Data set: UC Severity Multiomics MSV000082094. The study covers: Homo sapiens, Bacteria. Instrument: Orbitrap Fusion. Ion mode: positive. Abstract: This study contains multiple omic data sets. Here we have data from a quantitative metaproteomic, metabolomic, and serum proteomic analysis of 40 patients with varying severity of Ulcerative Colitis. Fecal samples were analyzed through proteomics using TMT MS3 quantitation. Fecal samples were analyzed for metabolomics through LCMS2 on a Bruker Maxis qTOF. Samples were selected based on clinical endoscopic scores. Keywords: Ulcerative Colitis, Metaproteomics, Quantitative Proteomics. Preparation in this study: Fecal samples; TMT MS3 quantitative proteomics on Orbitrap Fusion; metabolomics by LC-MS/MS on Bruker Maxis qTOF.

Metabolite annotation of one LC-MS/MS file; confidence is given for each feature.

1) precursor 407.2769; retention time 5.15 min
strong (>30%): 145.1005 [C11H13+] 197.1311 [C15H17+] 199.1476 [C15H19+] 213.1624 [C16H21+ (C8H18O5 lost)] 243.1372 307.2407 [C23H31+ (CH8O5 lost)] 335.2354 [C24H31O+ (H8O4 lost)] 353.2444 [C24H33O2+ (3 H2O lost)]
medium (5-30%): 107.0858 [C8H11+] 133.1019 [C10H13+] 143.0836 147.1170 [C11H15+] 157.1012 [C12H13+] 159.1158 [C12H15+] 169.0995 [C13H13+] 171.1161 [C13H15+] 183.1167 [C14H15+] 185.1316 [C14H17+] 211.1477 [C16H19+ (C8H20O5 lost)] 215.1418 [C15H19O+ (C9H20O4 lost)] 225.1623 227.1411 244.1405 245.1514 [C16H21O2+ (C8H18O3 lost)] 271.1680 308.2445 354.2495 371.2577 [C24H35O3+ (2 H2O lost)]
Call: Level 2: 3-alpha-7-beta-12-keto | C24H38O5 | [M+H]+ | CC(CCC(=O)O)C1CCC2C3C(O)CC4CC(O)CCC4(C)C3CC(=O)C12C. Belongs to Lipids and lipid-like molecules / Steroids and steroid derivatives.

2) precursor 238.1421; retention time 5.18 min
strong (>30%): 136.1119 [C9H14N+ (C4H6O3 lost)] 148.0758 [C9H10NO+ (C4H10O2 lost)] 178.1216 [C11H16NO+ (C2H4O2 lost)]
medium (5-30%): 91.0521 94.0647 [C6H8N+ (C7H12O3 lost)] 95.0900 107.0704 [C4H11O3+ (C9H9N lost)] 108.0819 109.0660 119.0847 [C9H11+ (C4H9NO3 lost)] 120.0799 [C8H10N+ (C5H10O3 lost)] 121.0873 [C8H11N+•] 124.0763 [C7H10NO+ (C6H10O2 lost)] 137.1129 149.0762 150.1268 [C10H16N+ (C3H4O3 lost)] 162.0903 [C10H12NO+ (C3H8O2 lost)] 166.0865 [C9H12NO2+ (C4H8O lost)] 179.1237
weak (<5%): 109.0995 122.0987 139.0942
Call: Likely formula C13H19NO3 ([M+H]+, ion C13H20NO3+). Confidence 0.93.

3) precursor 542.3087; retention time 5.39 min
strong (>30%): 227.1412 [C16H19O+] 236.0903 [C12H14NO4+] 317.2221 335.2338 [C24H31O+] 353.2448 [C24H33O2+ (C7H11NO5 lost)]
medium (5-30%): 136.0393 [C7H6NO2+] 154.0479 157.0982 183.1150 [C14H15+] 185.1318 [C14H17+] 192.0631 197.1292 199.1450 209.1309 [C16H17+] 211.1470 [C16H19+] 218.0794 [C12H12NO3+] 225.1625 [C17H21+] 235.1463 [C18H19+] 241.1565 [C17H21O+] 253.1551 318.2267 336.2368 354.2472 488.2771 [C31H38NO4+ (3 H2O lost)] 489.2809 490.2862 506.2869 [C31H40NO5+ (2 H2O lost)] 524.2950
Call: The ion is C31H44NO7+. This ion alone may not settle the call. Confidence 0.91.

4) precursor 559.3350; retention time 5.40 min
strong (>30%): 335.2333 [C19H31N2O3+] 353.2448 506.2885 [C31H40NO5+ (2 H2O + NH3 lost)]
medium (5-30%): 136.0394 [C7H6NO2+] 185.1324 [C14H17+] 192.0633 209.1310 [C16H17+] 225.1629 [C17H21+] 227.1411 [C16H19O+] 235.1450 [C13H19N2O2+] 236.0896 [C12H14NO4+] 243.1355 [C16H19O2+] 253.1547 [C13H21N2O3+] 293.1875 293.2239 317.2249 [C24H29+] 336.2383 337.2454 354.2484 371.2525 [C19H35N2O5+ (C12H12O2 lost)] 488.2738 [C28H40O7+•] 489.2743 507.2915 524.2983 [C31H42NO6+ (H2O + NH3 lost)] 525.3066 [C31H43NO6+•]
weak (<5%): 183.1165 [C14H15+] 211.1461 [C16H19+] 380.1836
Call: Likely formula C31H43NO7 ([M+NH4]+, ion C31H47N2O7+). Likely class: Steroids and steroid derivatives. Confidence 0.92.
Possible structures for C31H43NO7 [M+NH4]+ (probability): CC(CCC(=O)Nc1ccc(O)c(C(=O)O)c1)C1CCC2C3C(=O)CC4CC(O)CCC4(C)C3CC(O)C12C (in silico) 20% | none of these 80%

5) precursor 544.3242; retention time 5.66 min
strong (>30%): 227.1409 [C16H19O+] 236.0892 319.2375 337.2491 [C24H33O+] 490.2917 [C31H40NO4+ (3 H2O lost)] 491.2941
medium (5-30%): 136.0399 [C7H6NO2+] 145.0981 147.1150 154.0482 [C7H8NO3+] 159.1144 171.1153 [C13H15+] 185.1311 [C14H17+] 199.1462 [C15H19+] 200.1501 209.1307 [C16H17+] 211.1467 [C16H19+] 213.1613 218.0796 [C12H12NO3+] 225.1615 [C17H21+] 227.1752 228.1459 237.0879 241.1566 [C17H21O+] 276.1206 [C15H18NO4+] 293.2217 338.2486 [C23H32NO+] 508.3040 [C31H42NO5+ (2 H2O lost)]
Call: The ion is C31H46NO7+. Likely class: Steroids and steroid derivatives. Confidence 0.99.

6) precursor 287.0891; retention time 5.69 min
strong (>30%): 153.0179 [C7H5O4+ (C9H10O lost)]
medium (5-30%): 103.0538 [C8H7+ (C8H8O5 lost)] 105.0673 111.0798 118.0447 123.0793 133.0647 [C9H9O+ (C7H6O4 lost)] 145.0474 149.0930 151.0382 161.0587 [C10H9O2+ (C6H6O3 lost)] 174.9644 227.1841 229.1814 237.1005 242.0683 285.0677
Call: Tentative: isosakuranetin (C16H14O5, [M+H]+), COc1ccc(C2CC(=O)c3c(O)cc(O)cc3O2)cc1, or a close isomer. (Flavonoids)

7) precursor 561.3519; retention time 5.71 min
strong (>30%): 337.2505 [C24H33O+] 490.2919 [C31H40NO4+ (H9NO3 lost)]
medium (5-30%): 136.0391 [C7H6NO2+] 145.0985 159.1155 [C12H15+] 185.1314 [C14H17+] 192.0639 [C10H10NO3+] 199.1477 [C15H19+] 209.1315 [C16H17+] 213.1622 [C16H21+] 227.1413 [C16H19O+] 227.1778 [C17H23+] 228.1447 236.0898 [C12H14NO4+] 241.1942 [C18H25+] 293.2238 295.2376 [C17H31N2O2+] 319.2405 [C24H31+] 320.2434 338.2542 380.1818 491.2950 492.2991 508.3013 [C31H42NO5+ (2 H2O + NH3 lost)] 509.3015 [C30H41N2O5+ (CH8O2 lost)]
weak (<5%): 211.1463 [C16H19+] 225.1611 526.3123 [C31H44NO6+ (H2O + NH3 lost)]
Call: Likely formula C31H45NO7 ([M+NH4]+, ion C31H49N2O7+). Likely class: Steroids and steroid derivatives. Confidence 0.95.
Possible structures for C31H45NO7 [M+NH4]+ (probability): CC(CCC(=O)Nc1ccc(O)c(C(=O)O)c1)C1CCC2C3C(O)CC4CC(O)CCC4(C)C3CC(O)C12C (in silico) 15% | none of these 85%

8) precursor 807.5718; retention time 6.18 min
strong (>30%): 415.2791 [C24H40NaO4+]
medium (5-30%): 357.2760 358.2787 416.2829 433.2874 434.2924
weak (<5%): 417.2847
Call: The ion is C48H80NaO8+. Likely class: Steroids and steroid derivatives. Confidence 0.97.

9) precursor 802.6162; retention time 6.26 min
strong (>30%): 357.2753 [C24H37O2+]
medium (5-30%): 339.2679 [C24H35O+] 358.2782 359.2789 375.2881 [C24H39O3+] 376.2853 [C23H38NO3+] 410.3189 [C28H42O2+•] 415.2763 608.4134 [C34H58NO8+ (C14H26 lost)] 799.3248
weak (<5%): 321.2542
Call: The ion is C48H84NO8+. This ion alone may not settle the call. Confidence 0.94.

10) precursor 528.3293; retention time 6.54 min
strong (>30%): 136.0385 [C7H6NO2+] 147.1163 [C11H15+] 161.1313 [C12H17+] 201.1615 211.1464 [C16H19+] 218.0804 [C12H12NO3+] 236.0903 [C12H14NO4+] 321.2528 337.2491 [C24H33O+ (C7H13NO5 lost)] 339.2652 [C24H35O+ (C7H11NO5 lost)] 492.3064 [C31H42NO4+ (2 H2O lost)]
medium (5-30%): 121.1020 [C9H13+] 133.0999 [C10H13+] 135.1163 [C10H15+] 145.1004 [C11H13+] 149.1322 [C11H17+] 154.0494 [C7H8NO3+] 159.1162 [C12H15+] 173.1331 [C13H17+] 175.1467 [C13H19+] 177.1256 [C12H17O+] 187.1482 [C14H19+] 199.1472 [C15H19+] 213.1606 215.1772 [C16H23+] 229.1567 [C16H21O+] 319.2389 [C24H31+] 493.3130
Call: The ion is C31H46NO6+. Likely class: Steroids and steroid derivatives. Confidence 0.98.

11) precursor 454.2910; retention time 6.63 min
strong (>30%): 313.2719 [C19H37O3+ (C2H8NO4P lost)]
medium (5-30%): 93.0702 [C7H9+] 98.9842 [H4O4P+] 109.1005 [C8H13+] 111.0822 133.0997 [C10H13+] 137.0928 155.0099 [C3H8O5P+] 173.0214 [C3H10O6P+] 186.1462 189.0928 205.1220 [C13H17O2+] 230.0771 [C6H17NO6P+] 257.2481 [C16H33O2+ (C5H12NO5P lost)] 282.2794 [C18H36NO+ (C3H9O6P lost)] 283.2589 314.2736
weak (<5%): 110.0596 [C6H8NO+] 125.0579 154.0444 156.0186 180.0278 203.1766 209.1154 [C12H17O3+] 249.1046 273.1358 295.0984 419.0665
Call: [M+H]+ of LPE 16:0, C21H44NO7P (rule-based lipid annotation). The spectrum gives chain length, not branching or attachment site.

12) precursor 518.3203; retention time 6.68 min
strong (>30%): 104.1074 [C5H14NO+] 146.9817 [C2H5NaO4P+] 313.2732 [C19H37O3+] 459.2498 [C21H41NaO7P+ (C3H9N lost)]
medium (5-30%): 86.0946 93.0700 145.1091 176.9937 184.0732 415.2223 [C19H37NaO6P+ (C5H13NO lost)] 460.2533 461.2634 515.3393 516.3430
weak (<5%): 104.1437 192.0774 228.9833 262.1938 265.2463 311.1816 356.0152 433.2479
Call: Level 3: C24H50NO7P | [M+Na]+ | LPC 16:0 or isomer. The spectrum gives chain length, not branching or attachment site. (lysophosphatidylcholine)

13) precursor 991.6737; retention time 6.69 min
strong (>30%): 496.3393
medium (5-30%): 104.1059 [C5H14NO+] 184.0709 497.3444 498.3434 518.3197 991.6796 [C48H101N2O14P2+ precursor]
Call: The ion is C48H101N2O14P2+. Likely class: Glycerophospholipids. Confidence 0.98.

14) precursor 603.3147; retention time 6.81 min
strong (>30%): 313.1533 [C18H21N2O3+]
medium (5-30%): 180.1004 [C10H14NO2+] 219.1401 230.0426 285.1526 298.1381 [C13H20N3O5+] 311.1392 [C18H19N2O3+] 314.1561 478.2288 [C27H32N3O5+ (C7H11NO lost)]
weak (<5%): 141.0889 255.1165 [C20H15+]
Call: The ion is C34H43N4O6+. Likely class: Tetrapyrroles and derivatives. Confidence 0.99.

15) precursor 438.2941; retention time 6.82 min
strong (>30%): 266.2819 [C18H36N+ (C3H9O6P lost)]
medium (5-30%): 98.9848 [H4O4P+] 155.0110 [C3H8O5P+] 267.2896 284.2910 438.2978 [C21H45NO6P+ precursor]
weak (<5%): 84.0806 [C5H10N+] 285.2926
Call: Likely formula C21H44NO6P ([M+H]+, ion C21H45NO6P+). Likely class: Glycerophospholipids. Confidence 0.94.

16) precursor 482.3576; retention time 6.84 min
strong (>30%): 104.1065 [C5H14NO+] 184.0721 [C5H15NO4P+]
medium (5-30%): 86.0966 [C5H12N+] 105.1096 124.9994 [C2H6O4P+] 482.3550 [C24H53NO6P+ precursor]
weak (<5%): 185.0747
Call: [M+H]+ of LPC O-16:0, C24H52NO6P. Confidence 0.91.

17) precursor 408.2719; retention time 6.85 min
strong (>30%): 136.0388 [C7H6NO2+] 152.0328 [C7H6NO3+]
medium (5-30%): 95.0860 [C7H11+] 104.1124 108.0443 [C6H6NO+] 110.0586 [C6H8NO+] 138.0477 147.1176 [C11H15+] 149.1297 151.0795 154.0491 [C7H8NO3+] 164.0359 175.1098 180.0331 204.0614 218.0829 232.0940 234.1142 236.0926 [C12H14NO4+ (C11H24O lost)] 246.1160 250.1025 251.1065 264.1235 [C14H18NO4+ (C9H20O lost)] 278.1370 [C15H20NO4+ (C8H18O lost)] 288.1543 334.2002 [C19H28NO4+ (C4H10O lost)] 372.2522 [C23H34NO3+ (2 H2O lost)] 390.2611 [C23H36NO4+ (H2O lost)]
Call: Likely formula C23H37NO5 ([M+H]+, ion C23H38NO5+). Likely class: Benzene and substituted derivatives. Confidence 0.95.
Possible structures for C23H37NO5 [M+H]+ (probability): O=C(CCCCCCCCCCCCCCCO)Nc1ccc(O)c(C(=O)O)c1 (in silico) 15% | none of these 85%

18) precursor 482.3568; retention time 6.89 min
strong (>30%): 104.1064 [C5H14NO+] 124.9995 [C2H6O4P+] 184.0721 [C5H15NO4P+]
medium (5-30%): 86.0972 [C5H12N+] 181.0271 185.0758 240.0980 482.3564 [C24H53NO6P+ precursor]
weak (<5%): 165.0894 480.3418
Call: C24H52NO6P, seen as [M+H]+: LPC O-16:0. Branching and the place of the chain on the backbone are not determined. Belongs to ether lysophosphatidylcholine.

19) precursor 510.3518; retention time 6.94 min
strong (>30%): 184.0722 [C5H15NO4P+]
medium (5-30%): 86.0989 87.0998 104.1076 [C5H14NO+] 133.1026 147.0812 [C10H11O+] 157.1022 161.1188 165.0938 167.1072 [C10H15O2+] 185.0759 191.1043 209.0788 [C11H13O4+] 327.2851 396.2213 441.3117 475.2528 493.2643 494.2562 507.2420 510.3549 [C25H53NO7P+ precursor]
weak (<5%): 137.0972 197.0767 223.0890 267.1224 281.0947 424.1819 435.1885
Call: LPC 17:0, C25H52NO7P, [M+H]+; lysophosphatidylcholine by its class-specific fragments. The spectrum gives chain length, not branching or attachment site.

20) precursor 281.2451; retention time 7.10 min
strong (>30%): 91.0548 [C7H7+ (C11H26O2 lost)] 93.0703 [C7H9+ (C11H24O2 lost)] 95.0860 [C7H11+ (C11H22O2 lost)] 105.0717 119.0870 133.1011 [C10H13+ (C8H20O2 lost)]
medium (5-30%): 77.0411 79.0543 [C6H7+] 80.0621 81.0705 [C6H9+] 82.0805 83.0879 92.0611 [C7H8+•] 96.0876 97.0624 97.1032 99.0825 106.0749 107.0867 109.1025 123.0799 [C8H11O+ (C10H22O lost)] 135.1098 145.1030 147.1182 148.1159 162.1380 175.1423 189.1619
Call: The ion is C18H33O2+. Confidence 0.99.

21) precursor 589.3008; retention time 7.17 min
strong (>30%): 180.1015 [C10H14NO2+] 299.1369 [C17H19N2O3+] 300.1412
medium (5-30%): 123.0444 [C7H7O2+] 181.1098 195.0990 284.1138 [C13H18NO6+] 297.1281 [C22H17O+] 303.1614 304.1712 [C21H22NO+] 343.1618 464.2180
weak (<5%): 132.1071 133.1061 155.0104 182.0980 205.1199 211.0962 236.1352 248.1376 [C13H18N3O2+] 298.1192 301.1498 [C12H21N4O5+] 319.1659 344.1587 [C18H22N3O4+] 364.1444 365.1389 [C22H21O5+] 384.2042 [C25H26N3O+] 441.1870
Call: Likely formula C33H40N4O6 ([M+H]+, ion C33H41N4O6+). Likely class: Tetrapyrroles and derivatives. Confidence 0.91.

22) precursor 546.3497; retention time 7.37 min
strong (>30%): 104.1079 [C5H14NO+] 341.3023 [C21H41O3+] 487.2782 [C23H45NaO7P+ (C3H9N lost)]
medium (5-30%): 133.0852 146.9848 [C4H4O4P+] 342.3091 443.2584 488.2862 489.2886 546.3517 [C26H54NNaO7P+ precursor]
weak (<5%): 93.0720 109.1059 176.9972 177.0965 184.0735 185.1269 243.0638 281.1335 293.1700 301.1607 325.2606 415.2666 492.3060
Call: C26H54NO7P, [M+Na]+: LPC 18:0 or an isomer (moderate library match). Belongs to lysophosphatidylcholine.
